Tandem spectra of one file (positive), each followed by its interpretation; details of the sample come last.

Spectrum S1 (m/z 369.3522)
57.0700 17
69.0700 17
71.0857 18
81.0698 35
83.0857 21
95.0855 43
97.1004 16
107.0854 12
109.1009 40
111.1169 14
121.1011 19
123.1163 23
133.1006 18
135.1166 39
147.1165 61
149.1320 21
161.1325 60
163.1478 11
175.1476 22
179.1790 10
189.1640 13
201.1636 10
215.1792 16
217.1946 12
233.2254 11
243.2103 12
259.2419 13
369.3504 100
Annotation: Composition C27H45+; not identified further.
Fragment ions: 57.0700: C4H9+ | 69.0700: C5H9+ | 71.0857: C5H11+ | 81.0698: C6H9+ | 83.0857: C6H11+ | 95.0855: C7H11+ | 97.1004: C7H13+ | 107.0854: C8H11+ | 109.1009: C8H13+ | 111.1169: C8H15+ | 121.1011: C9H13+ | 123.1163: C9H15+ | 133.1006: C10H13+ | 135.1166: C10H15+ | 147.1165: C11H15+ | 149.1320: C11H17+ | 161.1325: C12H17+ | 163.1478: C12H19+ | 175.1476: C13H19+ | 179.1790: C13H23+ | 189.1640: C14H21+ | 201.1636: C15H21+ | 215.1792: C16H23+ | 217.1946: C16H25+ | 233.2254: C17H29+ | 243.2103: C18H27+ | 259.2419: C19H31+ | 369.3504: C27H45+ (precursor)

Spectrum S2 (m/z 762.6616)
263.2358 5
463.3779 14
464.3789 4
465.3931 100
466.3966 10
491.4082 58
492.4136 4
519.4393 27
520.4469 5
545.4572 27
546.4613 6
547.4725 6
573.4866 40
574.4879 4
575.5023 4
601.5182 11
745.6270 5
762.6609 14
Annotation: Level 3: TG 44:3 | C47H84O6 | [M+NH4]+.
Fragment ions: 263.2358: C18H31O+ | 463.3779: C29H51O4+ | 465.3931: C29H53O4+ | 491.4082: C31H55O4+ | 519.4393: C33H59O4+ | 545.4572: C35H61O4+ | 547.4725: C35H63O4+ | 573.4866: C37H65O4+ | 601.5182: C39H69O4+ | 762.6609: C47H88NO6+ (precursor)

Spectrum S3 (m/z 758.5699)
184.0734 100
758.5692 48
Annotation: Fragments are those of a phosphatidylcholine. Mass fits PC 34:2, C42H80NO8P, as [M+H]+.
Fragment ions: 184.0734: C5H15NO4P+ | 758.5692: C42H81NO8P+ (precursor)

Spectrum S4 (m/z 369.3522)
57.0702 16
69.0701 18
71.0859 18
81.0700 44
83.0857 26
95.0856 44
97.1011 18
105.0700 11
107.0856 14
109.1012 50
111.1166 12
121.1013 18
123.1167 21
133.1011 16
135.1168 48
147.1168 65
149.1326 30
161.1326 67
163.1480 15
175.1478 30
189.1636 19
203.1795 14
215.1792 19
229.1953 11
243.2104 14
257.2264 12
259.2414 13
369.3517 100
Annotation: Composition C27H45+; not identified further.
Fragment ions: 57.0702: C4H9+ | 69.0701: C5H9+ | 71.0859: C5H11+ | 81.0700: C6H9+ | 83.0857: C6H11+ | 95.0856: C7H11+ | 97.1011: C7H13+ | 105.0700: C8H9+ | 107.0856: C8H11+ | 109.1012: C8H13+ | 111.1166: C8H15+ | 121.1013: C9H13+ | 123.1167: C9H15+ | 133.1011: C10H13+ | 135.1168: C10H15+ | 147.1168: C11H15+ | 149.1326: C11H17+ | 161.1326: C12H17+ | 163.1480: C12H19+ | 175.1478: C13H19+ | 189.1636: C14H21+ | 203.1795: C15H23+ | 215.1792: C16H23+ | 229.1953: C17H25+ | 243.2104: C18H27+ | 257.2264: C19H29+ | 259.2414: C19H31+ | 369.3517: C27H45+ (precursor)

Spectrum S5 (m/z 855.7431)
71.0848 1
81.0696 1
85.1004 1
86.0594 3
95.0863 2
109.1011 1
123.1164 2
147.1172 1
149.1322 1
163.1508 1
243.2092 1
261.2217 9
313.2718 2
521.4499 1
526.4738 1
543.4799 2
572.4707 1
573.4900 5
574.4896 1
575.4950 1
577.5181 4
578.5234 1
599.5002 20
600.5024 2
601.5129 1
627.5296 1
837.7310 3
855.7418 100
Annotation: Likely formula C55H98O6 ([M+H]+, ion C55H99O6+). Class: Glycerolipids.
Fragment ions: 71.0848: C5H11+ | 81.0696: C6H9+ | 85.1004: C6H13+ | 95.0863: C7H11+ | 109.1011: C8H13+ | 123.1164: C9H15+ | 147.1172: C11H15+ | 149.1322: C11H17+ | 261.2217: C18H29O+ | 577.5181: C37H69O4+ | 599.5002: C39H67O4+ | 837.7310: C55H97O5+ loss of H2O | 855.7418: C55H99O6+ (precursor)

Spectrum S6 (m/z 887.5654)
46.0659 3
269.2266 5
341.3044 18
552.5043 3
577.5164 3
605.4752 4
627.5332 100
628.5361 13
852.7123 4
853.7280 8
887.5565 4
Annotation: Likely formula C47H83O13P ([M+H]+, ion C47H84O13P+).
Fragment ions: 269.2266: C20H29+ | 341.3044: C21H41O3+ | 605.4752: C37H65O6+ | 627.5332: C41H71O4+ | 887.5565: C47H84O13P+ (precursor)

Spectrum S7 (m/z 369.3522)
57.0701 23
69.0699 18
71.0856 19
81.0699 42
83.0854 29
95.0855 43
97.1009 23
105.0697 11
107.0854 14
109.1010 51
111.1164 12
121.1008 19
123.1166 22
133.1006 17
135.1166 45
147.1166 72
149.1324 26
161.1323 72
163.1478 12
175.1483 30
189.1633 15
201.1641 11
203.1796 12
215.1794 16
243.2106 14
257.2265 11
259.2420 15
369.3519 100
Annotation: Composition C27H45+; not identified further.
Fragment ions: 57.0701: C4H9+ | 69.0699: C5H9+ | 71.0856: C5H11+ | 81.0699: C6H9+ | 83.0854: C6H11+ | 95.0855: C7H11+ | 97.1009: C7H13+ | 105.0697: C8H9+ | 107.0854: C8H11+ | 109.1010: C8H13+ | 111.1164: C8H15+ | 121.1008: C9H13+ | 123.1166: C9H15+ | 133.1006: C10H13+ | 135.1166: C10H15+ | 147.1166: C11H15+ | 149.1324: C11H17+ | 161.1323: C12H17+ | 163.1478: C12H19+ | 175.1483: C13H19+ | 189.1633: C14H21+ | 201.1641: C15H21+ | 203.1796: C15H23+ | 215.1794: C16H23+ | 243.2106: C18H27+ | 257.2265: C19H29+ | 259.2420: C19H31+ | 369.3519: C27H45+ (precursor)

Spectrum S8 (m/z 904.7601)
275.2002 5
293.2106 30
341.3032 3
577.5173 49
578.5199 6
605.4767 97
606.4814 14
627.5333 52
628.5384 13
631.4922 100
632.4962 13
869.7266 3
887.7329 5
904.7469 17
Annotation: C55H98O8, [M+NH4]+: TG 52:4;O2 or an isomer (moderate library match). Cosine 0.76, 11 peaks.
Fragment ions: 293.2106: C18H29O3+ | 577.5173: C37H69O4+ | 605.4767: C37H65O6+ | 627.5333: C41H71O4+ | 631.4922: C39H67O6+ | 887.7329: C55H99O8+ loss of NH3

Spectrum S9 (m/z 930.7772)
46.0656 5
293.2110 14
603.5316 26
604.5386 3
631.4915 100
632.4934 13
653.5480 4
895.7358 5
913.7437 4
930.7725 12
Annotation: C57H100O8, seen as [M+NH4]+: TG 54:5;O2. Only the total of carbons and double bonds is known. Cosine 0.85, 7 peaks.
Fragment ions: 293.2110: C18H29O3+ | 603.5316: C39H71O4+ | 631.4915: C39H67O6+ | 930.7725: C57H104NO8+ (precursor)

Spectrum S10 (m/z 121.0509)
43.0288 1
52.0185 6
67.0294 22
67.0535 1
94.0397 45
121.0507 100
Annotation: Purine, C5H4N4, [M+H]+, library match (level 2). SMILES c12cncnc1[nH]cn2. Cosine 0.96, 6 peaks.
Fragment ions: 52.0185: C3H2N+ loss of C2H3N3 | 67.0294: C3H3N2+ loss of C2H2N2 | 94.0397: C4H4N3+ loss of HCN | 121.0507: C5H5N4+ (precursor)

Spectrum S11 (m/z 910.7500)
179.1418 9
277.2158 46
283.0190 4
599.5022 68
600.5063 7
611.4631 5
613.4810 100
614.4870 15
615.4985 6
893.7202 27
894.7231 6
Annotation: Composition C55H101NNaO7+; not identified further. Another ion of the same compound would help confirm this.
Fragment ions: 277.2158: C18H29O2+ | 611.4631: C37H64NaO5+ | 615.4985: C39H67O5+ | 893.7202: C55H98NaO7+ loss of NH3

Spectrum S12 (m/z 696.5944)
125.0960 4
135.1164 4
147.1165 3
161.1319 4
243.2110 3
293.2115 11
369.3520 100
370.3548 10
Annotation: Likely formula C45H74O4 ([M+NH4]+, ion C45H78NO4+).
Fragment ions: 125.0960: C8H13O+ | 293.2115: C18H29O3+ | 369.3520: C27H45+

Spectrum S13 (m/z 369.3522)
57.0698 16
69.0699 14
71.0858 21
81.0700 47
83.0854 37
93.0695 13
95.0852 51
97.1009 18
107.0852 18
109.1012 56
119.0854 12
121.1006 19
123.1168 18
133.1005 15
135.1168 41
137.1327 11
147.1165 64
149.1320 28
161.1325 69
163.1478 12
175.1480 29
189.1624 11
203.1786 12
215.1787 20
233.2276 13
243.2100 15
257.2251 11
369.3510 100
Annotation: Composition C27H45+; not identified further.
Fragment ions: 57.0698: C4H9+ | 69.0699: C5H9+ | 71.0858: C5H11+ | 81.0700: C6H9+ | 83.0854: C6H11+ | 93.0695: C7H9+ | 95.0852: C7H11+ | 97.1009: C7H13+ | 107.0852: C8H11+ | 109.1012: C8H13+ | 119.0854: C9H11+ | 121.1006: C9H13+ | 123.1168: C9H15+ | 133.1005: C10H13+ | 135.1168: C10H15+ | 137.1327: C10H17+ | 147.1165: C11H15+ | 149.1320: C11H17+ | 161.1325: C12H17+ | 163.1478: C12H19+ | 175.1480: C13H19+ | 203.1786: C15H23+ | 215.1787: C16H23+ | 243.2100: C18H27+ | 257.2251: C19H29+ | 369.3510: C27H45+ (precursor)

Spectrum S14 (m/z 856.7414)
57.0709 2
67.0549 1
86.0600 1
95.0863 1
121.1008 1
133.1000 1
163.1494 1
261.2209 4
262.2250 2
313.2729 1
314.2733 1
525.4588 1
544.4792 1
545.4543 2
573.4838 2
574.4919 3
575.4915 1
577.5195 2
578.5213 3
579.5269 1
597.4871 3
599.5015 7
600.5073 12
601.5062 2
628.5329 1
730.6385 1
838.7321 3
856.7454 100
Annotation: Level 3: TG 51:5 | C54H94O6 | [M+NH4]+. Only the total of carbons and double bonds is known.
Fragment ions: 67.0549: C5H7+ | 86.0600: C4H8NO+ | 95.0863: C7H11+ | 121.1008: C9H13+ | 133.1000: C10H13+ | 261.2209: C18H29O+ | 313.2729: C19H37O3+ | 545.4543: C35H61O4+ | 577.5195: C37H69O4+ | 597.4871: C39H65O4+ | 599.5015: C39H67O4+ | 856.7454: C54H98NO6+ (precursor)

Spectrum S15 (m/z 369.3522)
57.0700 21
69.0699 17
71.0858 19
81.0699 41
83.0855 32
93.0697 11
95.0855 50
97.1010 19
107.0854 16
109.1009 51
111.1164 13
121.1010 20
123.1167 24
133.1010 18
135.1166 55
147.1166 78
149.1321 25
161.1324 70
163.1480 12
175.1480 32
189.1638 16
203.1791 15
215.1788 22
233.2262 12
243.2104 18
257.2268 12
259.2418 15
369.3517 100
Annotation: Composition C27H45+; not identified further.
Fragment ions: 57.0700: C4H9+ | 69.0699: C5H9+ | 71.0858: C5H11+ | 81.0699: C6H9+ | 83.0855: C6H11+ | 93.0697: C7H9+ | 95.0855: C7H11+ | 97.1010: C7H13+ | 107.0854: C8H11+ | 109.1009: C8H13+ | 111.1164: C8H15+ | 121.1010: C9H13+ | 123.1167: C9H15+ | 133.1010: C10H13+ | 135.1166: C10H15+ | 147.1166: C11H15+ | 149.1321: C11H17+ | 161.1324: C12H17+ | 163.1480: C12H19+ | 175.1480: C13H19+ | 189.1638: C14H21+ | 203.1791: C15H23+ | 215.1788: C16H23+ | 233.2262: C17H29+ | 243.2104: C18H27+ | 257.2268: C19H29+ | 259.2418: C19H31+ | 369.3517: C27H45+ (precursor)

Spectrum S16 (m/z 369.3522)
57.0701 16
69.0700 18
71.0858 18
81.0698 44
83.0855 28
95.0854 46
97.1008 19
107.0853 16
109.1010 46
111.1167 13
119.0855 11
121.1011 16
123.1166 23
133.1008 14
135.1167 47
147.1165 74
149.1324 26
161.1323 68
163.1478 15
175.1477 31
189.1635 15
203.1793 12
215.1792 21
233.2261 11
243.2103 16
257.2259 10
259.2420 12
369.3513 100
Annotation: Composition C27H45+; not identified further.
Fragment ions: 57.0701: C4H9+ | 69.0700: C5H9+ | 71.0858: C5H11+ | 81.0698: C6H9+ | 83.0855: C6H11+ | 95.0854: C7H11+ | 97.1008: C7H13+ | 107.0853: C8H11+ | 109.1010: C8H13+ | 111.1167: C8H15+ | 119.0855: C9H11+ | 121.1011: C9H13+ | 123.1166: C9H15+ | 133.1008: C10H13+ | 135.1167: C10H15+ | 147.1165: C11H15+ | 149.1324: C11H17+ | 161.1323: C12H17+ | 163.1478: C12H19+ | 175.1477: C13H19+ | 189.1635: C14H21+ | 203.1793: C15H23+ | 215.1792: C16H23+ | 233.2261: C17H29+ | 243.2103: C18H27+ | 257.2259: C19H29+ | 259.2420: C19H31+ | 369.3513: C27H45+ (precursor)

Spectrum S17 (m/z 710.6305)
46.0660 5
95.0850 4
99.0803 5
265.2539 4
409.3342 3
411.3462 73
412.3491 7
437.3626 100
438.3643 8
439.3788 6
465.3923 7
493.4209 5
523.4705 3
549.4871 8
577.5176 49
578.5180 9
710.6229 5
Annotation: Lipid: TG 40:1 (C43H80O6, [M+NH4]+).
Fragment ions: 46.0660: C2H8N+ | 99.0803: C6H11O+ | 411.3462: C25H47O4+ | 437.3626: C27H49O4+ | 439.3788: C27H51O4+ | 465.3923: C29H53O4+ | 549.4871: C35H65O4+ | 577.5176: C37H69O4+ | 710.6229: C43H84NO6+ (precursor)

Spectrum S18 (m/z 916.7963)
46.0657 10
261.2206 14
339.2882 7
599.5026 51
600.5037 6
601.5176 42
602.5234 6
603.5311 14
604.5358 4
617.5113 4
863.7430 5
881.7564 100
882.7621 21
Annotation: Composition C57H106NO7+; not identified further.
Fragment ions: 261.2206: C18H29O+ | 339.2882: C21H39O3+ | 599.5026: C39H67O4+ | 601.5176: C39H69O4+ | 881.7564: C57H101O6+ loss of H2O + NH3

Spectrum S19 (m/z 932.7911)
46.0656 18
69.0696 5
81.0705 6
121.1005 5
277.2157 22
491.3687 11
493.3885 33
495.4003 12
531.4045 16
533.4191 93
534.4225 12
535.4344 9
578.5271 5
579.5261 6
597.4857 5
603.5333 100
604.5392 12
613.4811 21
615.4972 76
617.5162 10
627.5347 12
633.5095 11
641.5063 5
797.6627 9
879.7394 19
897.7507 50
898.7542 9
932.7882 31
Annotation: Ion formula probably C57H106NO8+.
Fragment ions: 69.0696: C5H9+ | 81.0705: C6H9+ | 121.1005: C9H13+ | 277.2157: C18H29O2+ | 491.3687: C37H47+ | 493.3885: C30H53O5+ | 531.4045: C33H55O5+ | 533.4191: C33H57O5+ | 535.4344: C33H59O5+ | 603.5333: C39H71O4+ | 615.4972: C39H67O5+ | 627.5347: C41H71O4+ | 633.5095: C39H69O6+ | 879.7394: C57H99O6+ loss of 2 H2O + NH3 | 897.7507: C57H101O7+ loss of H2O + NH3 | 932.7882: C57H106NO8+ (precursor)

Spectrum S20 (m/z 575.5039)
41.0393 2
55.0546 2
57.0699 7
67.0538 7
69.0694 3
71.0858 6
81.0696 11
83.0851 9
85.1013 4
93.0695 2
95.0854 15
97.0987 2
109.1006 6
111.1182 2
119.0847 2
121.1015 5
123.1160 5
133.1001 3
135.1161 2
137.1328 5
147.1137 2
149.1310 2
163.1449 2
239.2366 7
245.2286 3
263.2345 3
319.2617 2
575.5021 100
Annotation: Composition C37H67O4+; not identified further. Class: Glycerolipids.
Fragment ions: 41.0393: C3H5+ | 55.0546: C4H7+ | 57.0699: C4H9+ | 67.0538: C5H7+ | 69.0694: C5H9+ | 71.0858: C5H11+ | 81.0696: C6H9+ | 83.0851: C6H11+ | 85.1013: C6H13+ | 93.0695: C7H9+ | 95.0854: C7H11+ | 109.1006: C8H13+ | 119.0847: C9H11+ | 121.1015: C9H13+ | 123.1160: C9H15+ | 133.1001: C10H13+ | 135.1161: C10H15+ | 137.1328: C10H17+ | 239.2366: C16H31O+ | 319.2617: C21H35O2+ | 575.5021: C37H67O4+ (precursor)

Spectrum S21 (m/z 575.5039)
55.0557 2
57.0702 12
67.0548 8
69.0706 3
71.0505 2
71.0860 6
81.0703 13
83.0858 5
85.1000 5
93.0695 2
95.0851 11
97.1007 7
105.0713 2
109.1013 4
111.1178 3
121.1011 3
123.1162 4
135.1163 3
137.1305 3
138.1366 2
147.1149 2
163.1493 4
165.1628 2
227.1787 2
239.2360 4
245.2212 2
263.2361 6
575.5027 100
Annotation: Likely formula C37H68O5 ([M+H-H2O]+, ion C37H67O4+).
Fragment ions: 57.0702: C4H9+ | 67.0548: C5H7+ | 69.0706: C5H9+ | 71.0860: C5H11+ | 81.0703: C6H9+ | 83.0858: C6H11+ | 93.0695: C7H9+ | 95.0851: C7H11+ | 97.1007: C7H13+ | 109.1013: C8H13+ | 121.1011: C9H13+ | 123.1162: C9H15+ | 135.1163: C10H15+ | 165.1628: C12H21+ | 227.1787: C17H23+ | 239.2360: C16H31O+ | 263.2361: C18H31O+ | 575.5027: C37H67O4+ (precursor)

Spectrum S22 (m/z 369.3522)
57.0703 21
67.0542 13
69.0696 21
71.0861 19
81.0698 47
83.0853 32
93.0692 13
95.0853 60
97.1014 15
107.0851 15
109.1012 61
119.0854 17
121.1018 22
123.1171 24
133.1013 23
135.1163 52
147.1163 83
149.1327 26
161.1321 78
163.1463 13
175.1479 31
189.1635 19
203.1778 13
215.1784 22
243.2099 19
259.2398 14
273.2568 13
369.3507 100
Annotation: Composition C27H45+; not identified further.
Fragment ions: 57.0703: C4H9+ | 67.0542: C5H7+ | 69.0696: C5H9+ | 71.0861: C5H11+ | 81.0698: C6H9+ | 83.0853: C6H11+ | 93.0692: C7H9+ | 95.0853: C7H11+ | 97.1014: C7H13+ | 107.0851: C8H11+ | 109.1012: C8H13+ | 119.0854: C9H11+ | 121.1018: C9H13+ | 123.1171: C9H15+ | 133.1013: C10H13+ | 135.1163: C10H15+ | 147.1163: C11H15+ | 149.1327: C11H17+ | 161.1321: C12H17+ | 175.1479: C13H19+ | 189.1635: C14H21+ | 215.1784: C16H23+ | 243.2099: C18H27+ | 273.2568: C20H33+ loss of C7H12 | 369.3507: C27H45+ (precursor)

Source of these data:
Species: Homo sapiens
MS platform: 6545 Q-TOF LC/MS
Run details: dose: 40 uL injection
Study: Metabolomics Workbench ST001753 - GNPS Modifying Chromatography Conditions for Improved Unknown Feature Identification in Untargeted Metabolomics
Tags: GNPS
